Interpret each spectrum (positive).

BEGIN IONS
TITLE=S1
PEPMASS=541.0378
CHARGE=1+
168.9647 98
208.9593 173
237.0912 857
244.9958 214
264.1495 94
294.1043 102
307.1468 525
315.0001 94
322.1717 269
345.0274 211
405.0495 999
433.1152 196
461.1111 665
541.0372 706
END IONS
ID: Ion C27H27Br2O2+, likely [M+H]+ of C27H26Br2O2; structure open. Estimated probability 0.95. It comes off at 11.0 min.
Peaks: 168.9647 C7H6Br+; 208.9593 C9H6BrO+; 237.0912 C16H13O2+; 244.9958 C13H10Br+; 345.0274 C21H14Br+; 405.0495 C23H18BrO2+; 433.1152 C26H26BrO+; 461.1111 C27H26BrO2+; 541.0372 C27H27Br2O2+ precursor

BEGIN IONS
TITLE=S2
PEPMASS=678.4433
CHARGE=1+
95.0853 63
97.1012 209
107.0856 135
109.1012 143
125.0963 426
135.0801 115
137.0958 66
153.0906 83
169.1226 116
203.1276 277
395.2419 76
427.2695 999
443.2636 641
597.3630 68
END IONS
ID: Ion C34H64NO12+, likely [M+NH4]+ of C34H60O12; structure open. Estimated probability 0.94. It comes off at 11.0 min.
Structure candidates for C34H60O12 [M+NH4]+, most likely first: COC(=O)CCCCCCCC(=O)OCC(COC(=O)CCCCCCCC(OC)OC)OC(=O)CCCCCCCC(=O)OC (in silico) (0.18); something else (0.82)
Peaks: 95.0853 C7H11+; 97.1012 C7H13+; 107.0856 C8H11+; 109.1012 C8H13+; 125.0963 C8H13O+; 135.0801 C9H11O+; 137.0958 C9H13O+; 153.0906 C9H13O2+; 169.1226 C10H17O2+; 203.1276 C10H19O4+; 427.2695 C23H39O7+; 443.2636 C23H39O8+; 597.3630 C32H53O10+

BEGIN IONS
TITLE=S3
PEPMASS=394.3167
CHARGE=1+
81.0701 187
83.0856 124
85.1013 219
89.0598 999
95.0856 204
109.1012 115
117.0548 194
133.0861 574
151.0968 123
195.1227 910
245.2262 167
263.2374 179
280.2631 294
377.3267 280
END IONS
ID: Ion formula C20H44NO6+; adduct and structure open. Estimated probability 0.96. It comes off at 11.0 min.
Peaks: 81.0701 C6H9+; 83.0856 C6H11+; 85.1013 C6H13+; 89.0598 C4H9O2+; 95.0856 C7H11+; 109.1012 C8H13+; 117.0548 C5H9O3+; 133.0861 C6H13O3+; 151.0968 C6H15O4+; 195.1227 C8H19O5+; 245.2262 C18H29+; 263.2374 C18H31O+; 280.2631 C18H34NO+

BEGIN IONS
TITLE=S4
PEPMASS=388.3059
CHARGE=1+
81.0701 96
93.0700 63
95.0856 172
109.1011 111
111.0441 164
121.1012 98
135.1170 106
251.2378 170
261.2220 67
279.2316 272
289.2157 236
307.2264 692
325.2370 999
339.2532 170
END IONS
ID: Ion formula C21H42NO5+; adduct and structure open. Estimated probability 1.00. It comes off at 11.0 min.
Peaks: 81.0701 C6H9+; 93.0700 C7H9+; 95.0856 C7H11+; 109.1011 C8H13+; 111.0441 C6H7O2+; 121.1012 C9H13+; 135.1170 C10H15+; 251.2378 C17H31O+; 261.2220 C18H29O+; 279.2316 C18H31O2+; 289.2157 C19H29O2+; 307.2264 C19H31O3+; 325.2370 C19H33O4+; 339.2532 C20H35O4+

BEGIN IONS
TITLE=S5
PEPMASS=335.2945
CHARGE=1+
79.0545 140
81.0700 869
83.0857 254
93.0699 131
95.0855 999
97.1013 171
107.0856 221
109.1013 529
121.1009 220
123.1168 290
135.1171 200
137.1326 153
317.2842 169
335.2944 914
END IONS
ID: Ion formula C22H39O2+; adduct and structure open. Estimated probability 1.00. It comes off at 11.0 min.
Peaks: 79.0545 C6H7+; 81.0700 C6H9+; 83.0857 C6H11+; 93.0699 C7H9+; 95.0855 C7H11+; 97.1013 C7H13+; 107.0856 C8H11+; 109.1013 C8H13+; 121.1009 C9H13+; 123.1168 C9H15+; 135.1171 C10H15+; 137.1326 C10H17+; 317.2842 C22H37O+; 335.2944 C22H39O2+ precursor

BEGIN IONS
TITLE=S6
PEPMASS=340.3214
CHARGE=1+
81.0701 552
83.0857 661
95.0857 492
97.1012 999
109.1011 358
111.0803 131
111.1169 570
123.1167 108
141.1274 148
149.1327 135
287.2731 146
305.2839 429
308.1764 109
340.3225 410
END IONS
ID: Ion formula C21H42NO2+; adduct and structure open. Estimated probability 0.99. It comes off at 11.0 min.
Peaks: 81.0701 C6H9+; 83.0857 C6H11+; 95.0857 C7H11+; 97.1012 C7H13+; 109.1011 C8H13+; 111.0803 C7H11O+; 111.1169 C8H15+; 123.1167 C9H15+; 141.1274 C9H17O+; 149.1327 C11H17+; 287.2731 C21H35+; 305.2839 C21H37O+; 340.3225 C21H42NO2+ precursor

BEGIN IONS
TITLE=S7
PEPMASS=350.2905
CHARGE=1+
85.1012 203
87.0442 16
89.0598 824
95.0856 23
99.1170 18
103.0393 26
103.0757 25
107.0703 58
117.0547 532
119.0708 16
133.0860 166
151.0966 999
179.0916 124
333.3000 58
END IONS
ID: Ion C18H40NO5+, likely [M+NH4]+ of C18H36O5; structure open. Estimated probability 0.97. It comes off at 11.0 min.
Structure candidates for C18H36O5 [M+NH4]+, most likely first: CCCCCCCCCCCOCCOCCOCC(=O)OC (in silico) (0.08); CCCCCCCCCCCOCCOCCOCCOC=O (in silico) (0.04); something else (0.88)
Peaks: 85.1012 C6H13+; 107.0703 C4H11O3+; 117.0547 C5H9O3+; 151.0966 C6H15O4+; 179.0916 C7H15O5+

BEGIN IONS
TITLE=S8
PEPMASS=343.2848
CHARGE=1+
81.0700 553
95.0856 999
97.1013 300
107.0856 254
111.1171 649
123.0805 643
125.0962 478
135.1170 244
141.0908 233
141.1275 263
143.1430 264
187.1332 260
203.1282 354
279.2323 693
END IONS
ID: Ion C20H39O4+, likely [M+H]+ of C20H38O4; structure open. Estimated probability 0.86. It comes off at 11.1 min.
Peaks: 81.0700 C6H9+; 95.0856 C7H11+; 97.1013 C7H13+; 107.0856 C8H11+; 111.1171 C8H15+; 123.0805 C8H11O+; 125.0962 C8H13O+; 135.1170 C10H15+; 141.0908 C8H13O2+; 141.1275 C9H17O+; 143.1430 C9H19O+; 187.1332 C10H19O3+; 203.1282 C10H19O4+; 279.2323 C18H31O2+

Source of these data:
Source given for the study: environmental samples
MS platform: Q Exactive
Sample: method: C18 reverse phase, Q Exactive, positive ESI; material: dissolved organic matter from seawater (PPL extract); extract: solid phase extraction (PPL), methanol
Dataset: Lab ETNP 2017 and 2018
